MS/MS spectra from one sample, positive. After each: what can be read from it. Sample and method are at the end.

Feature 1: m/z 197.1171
179.1064	100	C11H15O2+ (H2O lost)
197.1158	67	C11H17O3+ (precursor)
135.1167	51	C10H15+ (CH2O3 lost)
161.0960	28	C11H13O+ (2 H2O lost)
107.0855	26	C8H11+ (C3H6O3 lost)
133.1012	24	C10H13+ (CH2O2 + H2O lost)
151.1105	10	C10H15O+ (CH2O2 lost)
137.0953	6	C9H13O+ (C2H4O2 lost)
93.0691	5	C7H9+
155.0842	5
105.0691	5	C8H9+ (C3H8O3 lost)
137.0588	5	C8H9O2+ (C3H8O lost)
140.9359	4
169.0998	4
Annotation: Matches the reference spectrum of Loliolide. Formula C11H16O3, ion [M+H]+, structure CC1(C)CC(O)CC2(C)OC(=O)C=C12. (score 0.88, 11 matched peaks). RT = 14.2 min

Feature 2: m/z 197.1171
179.1062	100	C11H15O2+ (H2O lost)
197.1158	67	C11H17O3+ (precursor)
135.1166	49	C10H15+ (CH2O3 lost)
107.0850	24	C8H11+ (C3H6O3 lost)
161.0954	23	C11H13O+ (2 H2O lost)
133.1007	21	C10H13+ (CH2O2 + H2O lost)
169.0998	9
151.1100	7
137.0957	6	C9H13O+ (C2H4O2 lost)
187.0526	4
137.0587	4	C8H9O2+ (C3H8O lost)
151.0741	4
109.1008	4	C8H13+ (C3H4O3 lost)
141.0694	4
Annotation: Tentative: Loliolide (C11H16O3, [M+H]+), CC1(C)CC(O)CC2(C)OC(=O)C=C12, or a close isomer. Compound class: Benzofurans. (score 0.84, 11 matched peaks). RT = 14.7 min

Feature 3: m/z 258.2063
226.1801	100	C13H24NO2+ (CH4O lost)
163.1481	54	C12H19+ (C2H9NO3 lost)
180.1746	35	C12H22N+ (C2H6O3 lost)
181.1586	21	C12H21O+ (C2H7NO2 lost)
173.1324	14	C13H17+ (CH11NO3 lost)
198.1850	13	C12H24NO+ (C2H4O2 lost)
81.0696	9	C6H9+
95.0853	9	C7H11+
97.1010	8	C7H13+
121.1009	8	C9H13+
107.0853	8	C8H11+
83.0854	7	C6H11+
208.1696	7	C13H22NO+ (CH6O2 lost)
227.1640	7	C13H23O3+ (CH5N lost)
Annotation: Ion C14H28NO3+, likely [M+H]+ of C14H27NO3; structure open. Likely class: Fatty Acyls. (p = 0.99). RT = 14.8 min.
Candidates for C14H27NO3 [M+H]+, with the chance of each: COC(=O)CCCCCCCCCCCC(N)=O (in silico), p=9% | 14-amino-14-oxotetradecanoic acid, NC(=O)CCCCCCCCCCCCC(=O)O (in silico), p=3% | not listed, p=88%

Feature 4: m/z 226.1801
226.1800	100	C13H24NO2+ (precursor)
180.1746	96	C12H22N+ (CH2O2 lost)
163.1481	72	C12H19+ (CH5NO2 lost)
83.0853	29	C6H11+
95.0852	28	C7H11+
81.0696	25	C6H9+
198.1852	23
107.0853	22	C8H11+
181.1585	21	C12H21O+ (CH3NO lost)
121.1007	20	C9H13+
97.1010	19	C7H13+
111.0802	14	C7H11O+
124.1121	14	C8H14N+
173.1328	13	C13H17+ (2 H2O + NH3 lost)
Annotation: Level 3: related to the [M+H-H2O]+ ion of Brassylic acid, O=C(O)CCCCCCCCCCCC(=O)O, with +HN -O (-0.9840 Da). (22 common, 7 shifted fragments) That gives C13H24NO2+. The link is tentative. Possibly an in-source product of scan 3. RT = 14.8 min

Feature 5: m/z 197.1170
179.1061	100	C11H15O2+ (H2O lost)
197.1157	82	C11H17O3+ (precursor)
135.1165	43	C10H15+ (CH2O3 lost)
133.1006	27	C10H13+ (CH2O2 + H2O lost)
161.0958	26	C11H13O+ (2 H2O lost)
107.0852	23	C8H11+ (C3H6O3 lost)
169.0992	7
93.0687	7	C7H9+
151.1114	7	C10H15O+ (CH2O2 lost)
119.0841	4
Annotation: Neutral formula C11H16O3 ([M+H]+); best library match Loliolide, SMILES CC1(C)CC(O)CC2(C)OC(=O)C=C12. Class: Benzofurans. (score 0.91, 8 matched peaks). RT = 14.9 min

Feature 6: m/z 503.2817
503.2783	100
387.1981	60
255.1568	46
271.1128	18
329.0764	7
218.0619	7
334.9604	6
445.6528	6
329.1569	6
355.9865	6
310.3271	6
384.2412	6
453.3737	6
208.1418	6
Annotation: Unassigned. RT = 15.0 min

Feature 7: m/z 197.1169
179.1062	100	C11H15O2+ (H2O lost)
197.1154	54	C11H17O3+ (precursor)
135.1164	36	C10H15+ (CH2O3 lost)
133.1007	20	C10H13+ (CH2O2 + H2O lost)
161.0958	18	C11H13O+ (2 H2O lost)
107.0851	16	C8H11+ (C3H6O3 lost)
137.0581	10
151.1106	6	C10H15O+ (CH2O2 lost)
138.0646	5
137.0953	4	C9H13O+ (C2H4O2 lost)
80.0251	3
186.9279	3
81.0275	3
100.0815	3
Annotation: Putatively Loliolide (C11H16O3, [M+H]+): CC1(C)CC(O)CC2(C)OC(=O)C=C12. Class: Organoheterocyclic compounds / Benzofurans. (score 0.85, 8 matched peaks). RT = 15.0 min

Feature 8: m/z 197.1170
179.1065	100	C11H15O2+ (H2O lost)
197.1165	74	C11H17O3+ (precursor)
135.1168	42	C10H15+ (CH2O3 lost)
133.1008	23	C10H13+ (CH2O2 + H2O lost)
161.0958	22	C11H13O+ (2 H2O lost)
107.0854	22	C8H11+ (C3H6O3 lost)
151.1115	7	C10H15O+ (CH2O2 lost)
151.0748	7	C9H11O2+ (C2H6O lost)
93.0693	6	C7H9+
137.0955	4	C9H13O+ (C2H4O2 lost)
109.0638	4	C7H9O+ (C4H8O2 lost)
169.1007	4
155.0837	4
105.0691	4	C8H9+ (C3H8O3 lost)
Annotation: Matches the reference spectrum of Loliolide. Formula C11H16O3, ion [M+H]+, structure CC1(C)CC(O)CC2(C)OC(=O)C=C12. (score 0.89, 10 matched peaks). RT = 15.1 min

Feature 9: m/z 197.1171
179.1065	100	C11H15O2+ (H2O lost)
197.1158	74	C11H17O3+ (precursor)
135.1167	54	C10H15+ (CH2O3 lost)
161.0958	36	C11H13O+ (2 H2O lost)
107.0852	29	C8H11+ (C3H6O3 lost)
133.1010	28	C10H13+ (CH2O2 + H2O lost)
93.0691	8	C7H9+
169.1000	7
137.0955	6	C9H13O+ (C2H4O2 lost)
97.9545	5
151.1107	5	C10H15O+ (CH2O2 lost)
137.0589	5	C8H9O2+ (C3H8O lost)
74.0326	5
82.9860	5
Annotation: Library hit: Loliolide; C11H16O3; [M+H]+; CC1(C)CC(O)CC2(C)OC(=O)C=C12. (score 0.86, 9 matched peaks). RT = 15.2 min

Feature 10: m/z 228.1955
95.0853	100	C7H11+
109.1010	68	C8H13+
175.1481	44	C13H19+ (2 H2O + NH3 lost)
210.1851	41	C13H24NO+ (H2O lost)
83.0853	30	C6H11+
81.0696	29	C6H9+
97.1009	23	C7H13+
133.1010	20	C10H13+ (C3H13NO2 lost)
119.0853	16	C9H11+
193.1584	16	C13H21O+ (H2O + NH3 lost)
67.0539	15	C5H7+
123.1168	12	C9H15+
147.1170	11	C11H15+ (C2H11NO2 lost)
151.1481	11	C11H19+ (C2H7NO2 lost)
Annotation: Composition C13H26NO2+; not identified further. Likely class: Fatty Acyls. (p = 1.00). RT = 15.3 min

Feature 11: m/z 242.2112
242.2112	100	C14H28NO2+ (precursor)
210.1850	30	C13H24NO+ (CH4O lost)
95.0852	22	C7H11+
109.1009	17	C8H13+
225.1847	13	C14H25O2+ (NH3 lost)
175.1481	13	C13H19+ (CH9NO2 lost)
81.0696	11	C6H9+
133.1010	9	C10H13+
71.0489	9	C4H7O+
83.0852	7	C6H11+
119.0852	7	C9H11+
93.0695	6	C7H9+
147.1167	6	C11H15+ (C3H13NO2 lost)
192.1744	5	C13H22N+ (CH6O2 lost)
Annotation: Composition C14H28NO2+; not identified further. (p = 1.00). RT = 15.3 min

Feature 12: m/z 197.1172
179.1066	100	C11H15O2+ (H2O lost)
197.1170	86	C11H17O3+ (precursor)
135.1167	52	C10H15+ (CH2O3 lost)
161.0960	34	C11H13O+ (2 H2O lost)
133.1008	30	C10H13+ (CH2O2 + H2O lost)
107.0851	23	C8H11+ (C3H6O3 lost)
137.0960	9	C9H13O+ (C2H4O2 lost)
169.1010	8
137.0593	7	C8H9O2+ (C3H8O lost)
121.0645	5	C8H9O+ (C3H8O2 lost)
106.1089	5
185.0382	5
191.2186	5
191.0470	4
Annotation: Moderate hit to Loliolide, CC1(C)CC(O)CC2(C)OC(=O)C=C12; C11H16O3 as [M+H]+. The formula is firmer than the structure. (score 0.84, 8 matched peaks). RT = 15.5 min

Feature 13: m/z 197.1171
179.1064	100	C11H15O2+ (H2O lost)
197.1162	67	C11H17O3+ (precursor)
135.1167	40	C10H15+ (CH2O3 lost)
161.0961	27	C11H13O+ (2 H2O lost)
133.1013	26	C10H13+ (CH2O2 + H2O lost)
107.0851	22	C8H11+ (C3H6O3 lost)
137.0957	10	C9H13O+ (C2H4O2 lost)
187.0537	6
135.0796	5	C9H11O+ (C2H6O2 lost)
138.0658	5
93.0757	4
137.0596	4	C8H9O2+ (C3H8O lost)
151.1110	4	C10H15O+ (CH2O2 lost)
169.1003	4
Annotation: [M+H]+ of C11H16O3. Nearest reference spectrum Loliolide, CC1(C)CC(O)CC2(C)OC(=O)C=C12; the fit is partial, so an isomer is as likely. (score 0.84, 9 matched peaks). RT = 15.5 min

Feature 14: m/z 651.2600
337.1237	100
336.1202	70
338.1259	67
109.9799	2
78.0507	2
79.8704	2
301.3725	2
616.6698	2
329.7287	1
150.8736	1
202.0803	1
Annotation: Unknown. RT = 15.7 min

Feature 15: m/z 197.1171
179.1063	100	C11H15O2+ (H2O lost)
197.1163	67	C11H17O3+ (precursor)
135.1165	50	C10H15+ (CH2O3 lost)
161.0963	32	C11H13O+ (2 H2O lost)
133.1010	25	C10H13+ (CH2O2 + H2O lost)
107.0854	22	C8H11+ (C3H6O3 lost)
151.1114	9	C10H15O+ (CH2O2 lost)
137.0958	8	C9H13O+ (C2H4O2 lost)
168.0799	7
138.0656	5
169.0999	5
178.1020	5
185.0168	4
187.0538	4
Annotation: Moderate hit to Loliolide, CC1(C)CC(O)CC2(C)OC(=O)C=C12; C11H16O3 as [M+H]+. The formula is firmer than the structure. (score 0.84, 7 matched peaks). RT = 16.0 min

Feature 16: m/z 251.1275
177.1273	100	C12H17O+ (C2H2O3 lost)
251.1263	75	C14H19O4+ (precursor)
205.1215	50	C13H17O2+ (CH2O2 lost)
195.0648	49	C10H11O4+ (C4H8 lost)
149.0593	39	C9H9O2+
97.0645	27	C6H9O+
159.1167	24	C12H15+ (C2H4O4 lost)
57.0697	23	C4H9+
206.1000	18
81.0695	18	C6H9+
193.0494	17	C10H9O4+ (C4H10 lost)
233.1166	12	C14H17O3+ (H2O lost)
139.0968	12
125.0588	10	C7H9O2+
Annotation: Ion C14H19O4+, likely [M+H]+ of C14H18O4; structure open. (p = 0.87). RT = 16.2 min.
Candidates for C14H18O4 [M+H]+, with the chance of each: CC1=C(C)C2(C)OC1(C)C1(C)C(=O)OC(=O)C21C, p=8% | 3,6-ditert-butylfuro[3,2-b]furan-2,5-dione, CC(C)(C)C1=C2OC(=O)C(C(C)(C)C)=C2OC1=O, p=5% | C=CC1(C)COC(=O)C12OC(C(C)CC)=CC2=O, p=3% | not listed, p=84%

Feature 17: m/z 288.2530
106.0859	100	C4H12NO2+
88.0753	59	C4H10NO+
227.2002	48	C14H27O2+ (C2H7NO lost)
270.2421	7	C16H32NO2+ (H2O lost)
70.0648	6	C4H8N+
288.2535	3	C16H34NO3+ (precursor)
95.0850	2	C7H11+
71.0854	2	C5H11+
85.1007	1	C6H13+
109.1010	1	C8H13+
Annotation: Neutral formula C16H33NO3 ([M+H]+); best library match Lauryl diethanolamide, SMILES N(CCO)(CCO)C(=O)CCCCCCCCCCC. The spectrum does not place double bonds or branches. Compound class: Lipids and lipid-like molecules / Fatty Acyls. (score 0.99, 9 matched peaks). RT = 16.4 min

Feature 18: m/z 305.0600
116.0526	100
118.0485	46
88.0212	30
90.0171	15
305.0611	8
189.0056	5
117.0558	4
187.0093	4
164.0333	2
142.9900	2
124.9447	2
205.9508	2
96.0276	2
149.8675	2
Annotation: No confident match or formula. RT = 16.6 min

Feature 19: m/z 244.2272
62.0598	100	C2H8NO+
227.2004	60	C14H27O2+ (NH3 lost)
226.2162	26	C14H28NO+ (H2O lost)
95.0852	23	C7H11+
109.1012	15	C8H13+
85.1009	14	C6H13+
71.0852	11	C5H11+
244.2263	10	C14H30NO2+ (precursor)
57.0699	9	C4H9+
81.0698	6	C6H9+
83.0853	5	C6H11+
123.1161	4	C9H15+
97.1009	4	C7H13+
185.8146	3
Annotation: Putatively N-lauroylethanolamine (C14H29NO2, [M+H]+): OCCNC(=O)CCCCCCCCCCC Lipid shorthand: NAE 12:0. The spectrum does not place double bonds or branches. Belongs to Organonitrogen compounds. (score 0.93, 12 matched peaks). RT = 16.8 min

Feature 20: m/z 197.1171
179.1065	100	C11H15O2+ (H2O lost)
197.1161	66	C11H17O3+ (precursor)
135.1169	32	C10H15+ (CH2O3 lost)
161.0956	28	C11H13O+ (2 H2O lost)
133.1012	20	C10H13+ (CH2O2 + H2O lost)
107.0854	18	C8H11+ (C3H6O3 lost)
151.1114	6	C10H15O+ (CH2O2 lost)
121.0643	5	C8H9O+ (C3H8O2 lost)
92.9684	4
169.0995	4
152.1337	4
134.0839	4
91.0535	4	C7H7+
102.0366	4
Annotation: [M+H]+ of Loliolide (C11H16O3); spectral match. CC1(C)CC(O)CC2(C)OC(=O)C=C12. Class: Benzofurans. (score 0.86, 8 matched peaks). RT = 16.9 min

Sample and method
Source given for the study: environmental samples
Mass spectrometer: Q Exactive
Preparation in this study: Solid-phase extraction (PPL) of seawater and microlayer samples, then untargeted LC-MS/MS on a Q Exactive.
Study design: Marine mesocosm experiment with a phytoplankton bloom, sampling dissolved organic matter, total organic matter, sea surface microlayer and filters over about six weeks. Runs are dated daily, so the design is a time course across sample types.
Sample metadata: material: filter; setting: seaspray mesocosm; extract: solid-phase extraction (PPL)
Project: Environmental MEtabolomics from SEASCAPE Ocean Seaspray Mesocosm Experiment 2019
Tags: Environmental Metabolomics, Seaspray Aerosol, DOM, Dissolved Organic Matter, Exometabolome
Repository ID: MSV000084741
